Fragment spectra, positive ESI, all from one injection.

dict(title=1, parentMz=202.2276, charge="1+", msms=[(58.0660, 19.2, "C3H8N+"), (86.0970, 100.0, "C5H12N+"), (157.1699, 12.6, "C9H21N2+"), (202.2276, 25.8, "C11H28N3+ (precursor)")])
Annotation: Composition C11H28N3+; not identified further. Class: Organonitrogen compounds. Estimated probability 1.00. Elutes at 2.0 min.
Candidates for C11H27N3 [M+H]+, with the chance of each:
2,6,10-Trimethyl-2,6,10-triazaundecane, CN(C)CCCN(C)CCCN(C)C, p=0.51
not listed, p=0.49

dict(title=2, parentMz=209.1172, charge="1+", msms=[(81.0705, 13.5, "C6H9+"), (93.0703, 14.8, "C7H9+"), (99.0444, 18.1, "C5H7O2+"), (105.0703, 19.7, "C8H9+"), (107.0859, 13.4, "C8H11+"), (109.0651, 67.3, "C7H9O+"), (119.0858, 13.9, "C9H11+"), (123.1169, 31.8, "C9H15+"), (133.1014, 11.2, "C10H13+"), (145.1011, 70.2, "C11H13+"), (147.1168, 13.4, "C11H15+"), (163.1116, 63.9, "C11H15O+"), (191.1064, 100.0, "C12H15O2+"), (203.9381, 16.1)])
Annotation: Composition C12H17O3+; not identified further. Estimated probability 1.00. Elutes at 2.1 min.

dict(title=3, parentMz=202.2275, charge="1+", msms=[(58.0660, 20.0, "C3H8N+"), (86.0970, 100.0, "C5H12N+"), (157.1697, 12.3, "C9H21N2+"), (202.2274, 24.4, "C11H28N3+ (precursor)")])
Annotation: Composition C11H28N3+; not identified further. Class: Organonitrogen compounds. Estimated probability 1.00. Elutes at 2.1 min.
Candidates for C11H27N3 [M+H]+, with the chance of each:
2,6,10-Trimethyl-2,6,10-triazaundecane, CN(C)CCCN(C)CCCN(C)C, p=0.51
not listed, p=0.49

dict(title=4, parentMz=202.2278, charge="1+", msms=[(58.0660, 22.1, "C3H8N+"), (86.0970, 100.0, "C5H12N+"), (157.1697, 14.0, "C9H21N2+"), (202.2276, 27.1, "C11H28N3+ (precursor)")])
Annotation: Composition C11H28N3+; not identified further. Class: Organonitrogen compounds. Estimated probability 1.00. Elutes at 2.1 min.
Candidates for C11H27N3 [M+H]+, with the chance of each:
2,6,10-Trimethyl-2,6,10-triazaundecane, CN(C)CCCN(C)CCCN(C)C, p=0.51
not listed, p=0.49

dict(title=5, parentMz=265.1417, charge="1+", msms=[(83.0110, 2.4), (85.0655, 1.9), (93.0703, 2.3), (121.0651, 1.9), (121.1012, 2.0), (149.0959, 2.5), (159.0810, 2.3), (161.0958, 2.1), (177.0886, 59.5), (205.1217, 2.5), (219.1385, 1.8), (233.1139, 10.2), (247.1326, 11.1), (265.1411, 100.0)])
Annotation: No annotation. Elutes at 2.1 min.

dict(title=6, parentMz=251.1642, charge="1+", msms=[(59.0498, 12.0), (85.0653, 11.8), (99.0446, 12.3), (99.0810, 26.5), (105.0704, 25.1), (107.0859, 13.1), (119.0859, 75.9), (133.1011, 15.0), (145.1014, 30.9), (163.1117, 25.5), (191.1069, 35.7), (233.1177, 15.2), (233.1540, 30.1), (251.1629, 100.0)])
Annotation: Unknown. Elutes at 2.1 min.

dict(title=7, parentMz=202.2278, charge="1+", msms=[(58.0660, 17.6, "C3H8N+"), (86.0971, 100.0, "C5H12N+"), (157.1700, 9.9, "C9H21N2+"), (202.2278, 26.1, "C11H28N3+ (precursor)")])
Annotation: Composition C11H28N3+; not identified further. Class: Organonitrogen compounds. Estimated probability 1.00. Elutes at 2.2 min.
Candidates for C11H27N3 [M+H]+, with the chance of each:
2,6,10-Trimethyl-2,6,10-triazaundecane, CN(C)CCCN(C)CCCN(C)C, p=0.51
not listed, p=0.49

dict(title=8, parentMz=202.2275, charge="1+", msms=[(58.0659, 20.5, "C3H8N+"), (86.0969, 100.0, "C5H12N+"), (157.1695, 13.6, "C9H21N2+"), (184.1803, 2.0), (202.2272, 26.0, "C11H28N3+ (precursor)")])
Annotation: Composition C11H28N3+; not identified further. Class: Organonitrogen compounds. Estimated probability 1.00. Elutes at 2.2 min.
Candidates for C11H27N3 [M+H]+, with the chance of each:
2,6,10-Trimethyl-2,6,10-triazaundecane, CN(C)CCCN(C)CCCN(C)C, p=0.51
not listed, p=0.49

dict(title=9, parentMz=202.2274, charge="1+", msms=[(58.0659, 19.8, "C3H8N+"), (86.0969, 100.0, "C5H12N+"), (157.1696, 11.1, "C9H21N2+"), (202.2274, 28.8, "C11H28N3+ (precursor)")])
Annotation: Composition C11H28N3+; not identified further. Class: Organonitrogen compounds. Estimated probability 1.00. Elutes at 2.2 min.
Candidates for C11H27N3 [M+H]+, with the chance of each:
2,6,10-Trimethyl-2,6,10-triazaundecane, CN(C)CCCN(C)CCCN(C)C, p=0.51
not listed, p=0.49

dict(title=10, parentMz=367.2090, charge="1+", msms=[(59.0499, 14.1, "C3H7O+"), (71.0500, 3.4, "C4H7O+"), (99.0443, 12.5, "C5H7O2+"), (107.0862, 4.4, "C8H11+"), (123.0419, 11.3, "C5H8NaO2+"), (125.0960, 4.0, "C8H13O+"), (143.1055, 4.5), (165.0891, 4.9, "C8H14NaO2+"), (225.1093, 17.1), (267.1565, 17.6), (279.1574, 20.1, "C14H24NaO4+"), (335.1822, 6.5), (349.1976, 5.2), (367.2093, 100.0, "C18H32NaO6+ (precursor)")])
Annotation: Likely formula C18H32O6 ([M+Na]+, ion C18H32NaO6+). Estimated probability 0.91. Elutes at 2.3 min.

dict(title=11, parentMz=251.1639, charge="1+", msms=[(71.0500, 25.9, "C4H7O+"), (81.0705, 19.8, "C6H9+"), (93.0703, 18.0, "C7H9+"), (95.0860, 100.0, "C7H11+"), (105.0703, 16.9, "C8H9+"), (107.0858, 28.5, "C8H11+"), (119.0856, 32.3, "C9H11+"), (123.0805, 22.9, "C8H11O+"), (125.0963, 31.5, "C8H13O+"), (145.1011, 55.0, "C11H13+"), (205.1584, 46.7, "C14H21O+"), (215.1429, 23.4, "C15H19O+"), (233.1532, 54.6), (251.1635, 42.7, "C15H23O3+ (precursor)")])
Annotation: Composition C15H23O3+; not identified further. Estimated probability 1.00. Elutes at 2.4 min.

dict(title=12, parentMz=202.2276, charge="1+", msms=[(58.0660, 20.4, "C3H8N+"), (86.0970, 100.0, "C5H12N+"), (157.1699, 14.4, "C9H21N2+"), (202.2277, 31.1, "C11H28N3+ (precursor)")])
Annotation: Composition C11H28N3+; not identified further. Class: Organonitrogen compounds. Estimated probability 1.00. Elutes at 2.4 min.
Candidates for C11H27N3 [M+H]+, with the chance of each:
2,6,10-Trimethyl-2,6,10-triazaundecane, CN(C)CCCN(C)CCCN(C)C, p=0.51
not listed, p=0.49

dict(title=13, parentMz=265.1430, charge="1+", msms=[(93.0706, 14.2, "C7H9+"), (95.0498, 11.5, "C6H7O+"), (105.0706, 27.7, "C8H9+"), (107.0859, 11.2, "C8H11+"), (121.0652, 27.9, "C8H9O+"), (145.1013, 11.9, "C11H13+"), (153.0544, 13.3, "C8H9O3+"), (159.1167, 12.7, "C12H15+"), (191.1440, 11.2, "C13H19O+"), (201.1281, 11.0, "C14H17O+"), (219.1384, 33.4, "C14H19O2+"), (229.1223, 14.2, "C15H17O2+"), (247.1340, 50.7, "C15H19O3+"), (265.1431, 100.0, "C15H21O4+ (precursor)")])
Annotation: Composition C15H21O4+; not identified further. Estimated probability 0.99. Elutes at 2.4 min.

dict(title=14, parentMz=202.2273, charge="1+", msms=[(58.0660, 22.2, "C3H8N+"), (86.0970, 100.0, "C5H12N+"), (157.1696, 9.9, "C9H21N2+"), (202.2275, 26.2, "C11H28N3+ (precursor)")])
Annotation: Composition C11H28N3+; not identified further. Class: Organonitrogen compounds. Estimated probability 1.00. Elutes at 2.4 min.
Candidates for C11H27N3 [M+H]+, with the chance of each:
2,6,10-Trimethyl-2,6,10-triazaundecane, CN(C)CCCN(C)CCCN(C)C, p=0.51
not listed, p=0.49

dict(title=15, parentMz=365.1937, charge="1+", msms=[(99.0448, 2.6), (109.0654, 2.9), (163.0741, 8.8, "C8H12NaO2+"), (195.0993, 17.2, "C9H16NaO3+"), (205.0832, 2.6), (207.1003, 6.9, "C10H16NaO3+"), (225.1106, 3.0), (233.1146, 77.7, "C12H18NaO3+"), (249.1110, 6.6, "C12H18NaO4+"), (277.1425, 9.0, "C14H22NaO4+"), (331.1894, 6.2), (333.1681, 20.8, "C17H26NaO5+"), (347.1855, 4.0), (365.1944, 100.0, "C18H30NaO6+ (precursor)")])
Annotation: Likely formula C18H30O6 ([M+Na]+, ion C18H30NaO6+). Estimated probability 0.95. Elutes at 2.5 min.

dict(title=16, parentMz=311.2217, charge="1+", msms=[(71.0498, 67.0, "C4H7O+"), (105.0703, 35.3, "C8H9+"), (107.0860, 79.9, "C8H11+"), (123.0808, 50.6, "C8H11O+"), (125.0964, 49.3, "C8H13O+"), (127.1119, 54.8, "C8H15O+"), (135.1170, 31.6, "C10H15+"), (155.1066, 32.8, "C9H15O2+"), (175.1480, 35.9, "C13H19+"), (189.1273, 32.8), (193.1589, 77.6, "C13H21O+"), (211.1693, 100.0, "C13H23O2+"), (275.2003, 35.3), (293.2098, 65.7)])
Annotation: Composition C18H31O4+; not identified further. Estimated probability 1.00. Elutes at 2.5 min.

dict(title=17, parentMz=202.2279, charge="1+", msms=[(58.0660, 18.7, "C3H8N+"), (86.0970, 100.0, "C5H12N+"), (157.1700, 11.8, "C9H21N2+"), (202.2278, 25.4, "C11H28N3+ (precursor)")])
Annotation: Composition C11H28N3+; not identified further. Class: Organonitrogen compounds. Estimated probability 1.00. Elutes at 2.5 min.
Candidates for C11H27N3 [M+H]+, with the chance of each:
2,6,10-Trimethyl-2,6,10-triazaundecane, CN(C)CCCN(C)CCCN(C)C, p=0.51
not listed, p=0.49

dict(title=18, parentMz=267.1591, charge="1+", msms=[(71.0499, 31.9, "C4H7O+"), (99.0812, 42.5, "C6H11O+"), (105.0703, 21.2, "C8H9+"), (119.0859, 31.0, "C9H11+"), (127.0757, 65.8, "C7H11O2+"), (133.1015, 30.7, "C10H13+"), (145.0643, 33.1, "C10H9O+"), (161.0964, 38.2, "C11H13O+"), (189.1273, 21.2, "C13H17O+"), (191.1069, 40.1, "C12H15O2+"), (203.1434, 19.5, "C14H19O+"), (231.1380, 100.0, "C15H19O2+"), (249.1485, 75.2, "C15H21O3+"), (267.1575, 30.0, "C15H23O4+ (precursor)")])
Annotation: Composition C15H23O4+; not identified further. Estimated probability 1.00. Elutes at 2.5 min.

dict(title=19, parentMz=349.1986, charge="1+", msms=[(99.0448, 2.0, "C5H7O2+"), (105.0704, 1.2), (177.0891, 1.5, "C9H14NaO2+"), (181.0856, 1.1), (233.1153, 16.8, "C12H18NaO3+"), (249.1456, 1.0), (251.1257, 14.0, "C12H20NaO4+"), (259.1330, 1.2), (261.1462, 13.8, "C14H22NaO3+"), (291.1575, 3.9, "C15H24NaO4+"), (303.1585, 1.0), (317.1725, 31.5, "C17H26NaO4+"), (331.1889, 5.0, "C18H28NaO4+"), (349.1993, 100.0, "C18H30NaO5+ (precursor)")])
Annotation: Likely formula C18H30O5 ([M+Na]+, ion C18H30NaO5+). Estimated probability 0.93. Elutes at 2.5 min.

dict(title=20, parentMz=347.1830, charge="1+", msms=[(69.0998, 2.4), (160.1200, 4.0), (177.0888, 5.6, "C9H14NaO2+"), (231.0993, 18.0, "C12H16NaO3+"), (315.1567, 46.6, "C17H24NaO4+"), (329.1720, 3.8), (347.1832, 100.0, "C18H28NaO5+ (precursor)")])
Annotation: Likely formula C18H28O5 ([M+Na]+, ion C18H28NaO5+). Estimated probability 0.90. Elutes at 2.5 min.

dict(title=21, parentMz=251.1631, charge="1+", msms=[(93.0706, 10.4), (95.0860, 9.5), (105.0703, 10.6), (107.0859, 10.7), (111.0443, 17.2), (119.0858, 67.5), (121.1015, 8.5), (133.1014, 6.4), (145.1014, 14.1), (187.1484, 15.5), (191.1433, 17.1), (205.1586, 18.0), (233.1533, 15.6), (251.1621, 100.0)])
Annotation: No annotation. Elutes at 2.6 min.

dict(title=22, parentMz=349.1988, charge="1+", msms=[(79.0913, 0.8), (157.1012, 0.9, "C12H13+"), (233.1148, 14.0, "C12H18NaO3+"), (249.1467, 0.9, "C13H22NaO3+"), (251.1287, 0.8, "C14H19O4+"), (255.7614, 0.9), (261.1464, 14.1, "C14H22NaO3+"), (273.1465, 1.4, "C15H22NaO3+"), (291.1573, 1.8, "C15H24NaO4+"), (317.1725, 4.4, "C17H26NaO4+"), (331.1882, 6.7, "C18H28NaO4+"), (349.1987, 100.0, "C18H30NaO5+ (precursor)")])
Annotation: Likely formula C18H30O5 ([M+Na]+, ion C18H30NaO5+). Estimated probability 0.93. Elutes at 2.6 min.

dict(title=23, parentMz=202.2279, charge="1+", msms=[(58.0660, 19.3, "C3H8N+"), (86.0971, 100.0, "C5H12N+"), (157.1700, 13.2, "C9H21N2+"), (202.2279, 26.4, "C11H28N3+ (precursor)")])
Annotation: Composition C11H28N3+; not identified further. Class: Organonitrogen compounds. Estimated probability 1.00. Elutes at 2.6 min.
Candidates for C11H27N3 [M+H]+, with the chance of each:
2,6,10-Trimethyl-2,6,10-triazaundecane, CN(C)CCCN(C)CCCN(C)C, p=0.51
not listed, p=0.49

dict(title=24, parentMz=217.1589, charge="1+", msms=[(67.0551, 14.5, "C5H7+"), (83.0500, 29.5, "C5H7O+"), (105.0704, 17.0, "C8H9+"), (107.0860, 47.9, "C8H11+"), (109.0653, 100.0, "C7H9O+"), (109.1016, 18.9, "C8H13+"), (119.0858, 13.3, "C9H11+"), (135.0808, 17.2, "C9H11O+"), (157.1017, 15.8, "C12H13+"), (159.1163, 17.8), (161.0962, 49.0, "C11H13O+"), (175.1119, 27.8, "C12H15O+"), (199.1481, 13.3, "C15H19+"), (217.1588, 72.8, "C15H21O+ (precursor)")])
Annotation: Composition C15H21O+; not identified further. Estimated probability 1.00. Elutes at 2.6 min.

dict(title=25, parentMz=270.1699, charge="1+", msms=[(105.0702, 4.4, "C8H9+"), (109.1015, 73.0, "C8H13+"), (119.0857, 8.8, "C9H11+"), (133.1011, 8.5, "C10H13+"), (147.1168, 29.0, "C11H15+"), (161.1324, 19.0, "C12H17+"), (165.0912, 6.1, "C10H13O2+"), (175.1118, 33.9, "C12H15O+"), (189.1274, 17.7, "C13H17O+"), (191.1429, 6.1, "C13H19O+"), (193.1223, 100.0, "C12H17O2+"), (207.1379, 72.2, "C13H19O2+"), (235.1328, 81.2, "C14H19O3+"), (253.1431, 14.8)])
Annotation: Composition C14H24NO4+; not identified further. Estimated probability 1.00. Elutes at 2.6 min.

dict(title=26, parentMz=235.1329, charge="1+", msms=[(71.0499, 24.9, "C4H7O+"), (105.0703, 37.3, "C8H9+"), (107.0861, 35.3, "C8H11+"), (109.1015, 57.2, "C8H13+"), (119.0858, 64.1, "C9H11+"), (133.1014, 46.0, "C10H13+"), (147.1169, 100.0, "C11H15+"), (161.1326, 61.4, "C12H17+"), (175.1117, 57.4, "C12H15O+"), (189.1277, 36.5, "C13H17O+"), (193.1223, 24.7, "C12H17O2+"), (207.1379, 40.2, "C13H19O2+"), (217.1583, 24.6), (235.1326, 80.2, "C14H19O3+ (precursor)")])
Annotation: Composition C14H19O3+; not identified further. Estimated probability 1.00. Co-elutes with scan 25, which gives this ion as a fragment: possibly formed in the source. Elutes at 2.6 min.

dict(title=27, parentMz=251.1634, charge="1+", msms=[(93.0705, 39.1, "C7H9+"), (105.0703, 26.7, "C8H9+"), (107.0860, 22.9, "C8H11+"), (119.0858, 27.4, "C9H11+"), (133.1014, 21.7, "C10H13+"), (145.1013, 41.1, "C11H13+"), (147.1170, 28.9, "C11H15+"), (173.0962, 22.4, "C12H13O+"), (173.1323, 20.9, "C13H17+"), (187.1485, 28.3), (191.1430, 29.5, "C13H19O+"), (215.1434, 28.9, "C15H19O+"), (233.1538, 55.6, "C15H21O2+"), (251.1634, 100.0, "C15H23O3+ (precursor)")])
Annotation: Level 3: related to the [M+H-H2O]+ ion of 5-hydroxyculmorin, CC1(C)C(O)CCC2(C)C3C(O)CC2(C)C(O)C31, with +O -H2 (+13.9793 Da). 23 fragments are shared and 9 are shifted. That gives C15H23O3+. Reads as CH2 oxidized to a carbonyl. The scaffold is a hypothesis. Elutes at 2.6 min.

dict(title=28, parentMz=265.1435, charge="1+", msms=[(71.0499, 22.2, "C4H7O+"), (93.0704, 24.9, "C7H9+"), (107.0858, 20.2, "C8H11+"), (111.0447, 25.5, "C6H7O2+"), (119.0858, 19.0, "C9H11+"), (121.1015, 27.7, "C9H13+"), (131.0858, 23.5, "C10H11+"), (135.1170, 18.8, "C10H15+"), (149.0963, 38.5, "C10H13O+"), (173.1325, 40.5, "C13H17+"), (201.1267, 33.3), (219.1383, 100.0, "C14H19O2+"), (247.1317, 40.8), (265.1429, 42.3, "C15H21O4+ (precursor)")])
Annotation: Composition C15H21O4+; not identified further. Estimated probability 1.00. Elutes at 2.6 min.

dict(title=29, parentMz=300.1810, charge="1+", msms=[(71.0499, 14.9, "C4H7O+"), (93.0707, 7.2, "C7H9+"), (107.0860, 7.3, "C8H11+"), (111.0444, 15.9, "C6H7O2+"), (121.1016, 18.3, "C9H13+"), (149.0962, 37.3, "C10H13O+"), (167.1069, 8.1, "C10H15O2+"), (173.1328, 7.0, "C13H17+"), (201.1273, 8.9, "C14H17O+"), (219.1381, 100.0, "C14H19O2+"), (237.1486, 57.3, "C14H21O3+"), (247.1329, 16.9, "C15H19O3+"), (265.1435, 95.6, "C15H21O4+"), (283.1535, 7.1)])
Annotation: Composition C15H26NO5+; not identified further. Estimated probability 1.00. Elutes at 2.7 min.

dict(title=30, parentMz=330.1911, charge="1+", msms=[(71.0499, 22.1, "C4H7O+"), (119.0856, 12.8, "C9H11+"), (127.1118, 25.8, "C8H15O+"), (147.0801, 10.2, "C10H11O+"), (155.1066, 8.2, "C9H15O2+"), (165.0912, 7.3, "C10H13O2+"), (175.0752, 15.8, "C11H11O2+"), (189.1276, 11.3, "C13H17O+"), (193.0864, 13.5), (217.1220, 24.4, "C14H17O2+"), (263.1278, 52.0, "C15H19O4+"), (281.1383, 14.4, "C15H21O5+"), (295.1538, 100.0, "C16H23O5+"), (313.1631, 13.4)])
Annotation: Likely formula C16H24O6 ([M+NH4]+, ion C16H28NO6+). Estimated probability 0.99. Elutes at 2.7 min.
Candidates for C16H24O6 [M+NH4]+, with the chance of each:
Trichoderonic acid A, COCC1(O)CCC(C(C)C)C2C=C(C(=O)O)COC(=O)C21, p=0.09
Methylhydroheptelidate, COC(=O)C(=CC1C(C(C)C)CCC2(O)COC(=O)C12)CO, p=0.04
not listed, p=0.87

dict(title=31, parentMz=251.1642, charge="1+", msms=[(59.0500, 14.1, "C3H7O+"), (93.0702, 12.7, "C7H9+"), (105.0705, 8.0, "C8H9+"), (109.0651, 13.3, "C7H9O+"), (119.0856, 22.5, "C9H11+"), (123.0804, 15.9, "C8H11O+"), (133.1012, 20.6, "C10H13+"), (145.1013, 21.6, "C11H13+"), (173.1328, 12.9, "C13H17+"), (191.1430, 100.0, "C13H19O+"), (205.1585, 19.0, "C14H21O+"), (215.1432, 14.8, "C15H19O+"), (233.1539, 37.6, "C15H21O2+"), (251.1622, 44.3, "C15H23O3+ (precursor)")])
Annotation: Composition C15H23O3+; not identified further. Estimated probability 1.00. Elutes at 2.7 min.

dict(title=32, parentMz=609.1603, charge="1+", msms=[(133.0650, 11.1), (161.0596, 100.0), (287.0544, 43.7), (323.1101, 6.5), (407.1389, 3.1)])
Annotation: No confident match or formula. Elutes at 2.7 min.

dict(title=33, parentMz=202.2278, charge="1+", msms=[(58.0661, 19.1, "C3H8N+"), (86.0971, 100.0, "C5H12N+"), (157.1700, 12.3, "C9H21N2+"), (202.2283, 25.9, "C11H28N3+ (precursor)")])
Annotation: Composition C11H28N3+; not identified further. Class: Organonitrogen compounds. Estimated probability 1.00. Elutes at 2.7 min.
Candidates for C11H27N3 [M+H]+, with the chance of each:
2,6,10-Trimethyl-2,6,10-triazaundecane, CN(C)CCCN(C)CCCN(C)C, p=0.51
not listed, p=0.49

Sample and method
Sample origin: Croton thorelii
Mass spectrometer: Q Exactive
This injection: extract: ethyl acetate (100%); material: leaves; method: Q Exactive, reverse phase C18, ESI positive
Title: sdiv ecometabolomics toydataset
Tags: ecometabolomics
